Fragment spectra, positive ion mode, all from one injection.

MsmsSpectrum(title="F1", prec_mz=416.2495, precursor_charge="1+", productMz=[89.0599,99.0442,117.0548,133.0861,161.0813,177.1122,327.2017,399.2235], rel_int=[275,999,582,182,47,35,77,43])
Ion C17H38NO10+, likely [M+NH4]+ of C17H34O10; structure open. Eluted at 3.8 min.
Possible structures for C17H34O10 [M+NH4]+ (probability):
  O=C(O)CCOCCOCCOCCOCCOCCOCCOCCO 0.26
  O=C(CCOCCOCCOCCOCCOCCOCCO)OCCO (in silico) 0.05
  O=C(CCOCCOCCOCCOCCO)OCCOCCOCCO (in silico) 0.03
  something else 0.66
Peak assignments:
  399.2235 C17H35O10+ (loss of NH3)
  327.2017 C14H31O8+ (loss of C3H7NO2)
  161.0813 C7H13O4+
  133.0861 C6H13O3+
  117.0548 C5H9O3+
  99.0442 C5H7O2+
  89.0599 C4H9O2+

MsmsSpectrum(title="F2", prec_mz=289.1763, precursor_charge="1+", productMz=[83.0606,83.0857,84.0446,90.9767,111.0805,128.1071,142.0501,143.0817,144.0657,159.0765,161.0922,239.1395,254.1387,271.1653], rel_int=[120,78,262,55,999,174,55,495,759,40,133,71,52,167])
Ion C13H25N2O5+, likely [M+H]+ of C13H24N2O5; structure open. Likely class: Carboxylic acids and derivatives. Eluted at 3.9 min.
Peak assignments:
  271.1653 C13H23N2O4+ (loss of H2O)
  254.1387 C13H20NO4+ (loss of H2O + NH3)
  239.1395 C12H19N2O3+ (loss of CH6O2)
  161.0922 C6H13N2O3+
  159.0765 C6H11N2O3+
  144.0657 C6H10NO3+
  143.0817 C6H11N2O2+
  142.0501 C6H8NO3+
  128.1071 C7H14NO+
  111.0805 C7H11O+
  84.0446 C4H6NO+
  83.0857 C6H11+
  83.0606 C4H7N2+

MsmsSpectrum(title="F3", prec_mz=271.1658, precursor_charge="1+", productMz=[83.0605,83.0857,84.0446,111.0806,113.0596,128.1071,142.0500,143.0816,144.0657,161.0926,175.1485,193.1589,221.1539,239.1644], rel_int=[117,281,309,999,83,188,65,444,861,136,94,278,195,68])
The ion is C13H23N2O4+. Likely class: Carboxylic acids and derivatives. May be an in-source fragment of F2. Eluted at 3.9 min.
Peak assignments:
  161.0926 C6H13N2O3+
  144.0657 C6H10NO3+
  143.0816 C6H11N2O2+
  142.0500 C6H8NO3+
  128.1071 C7H14NO+
  113.0596 C6H9O2+
  111.0806 C7H11O+
  84.0446 C4H6NO+
  83.0857 C6H11+
  83.0605 C4H7N2+

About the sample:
Source given for the study: environmental samples
Mass spectrometer: Q Exactive
Material: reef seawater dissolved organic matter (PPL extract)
Extract: solid-phase extraction (PPL)
Setting: coral reef, Moorea
Study: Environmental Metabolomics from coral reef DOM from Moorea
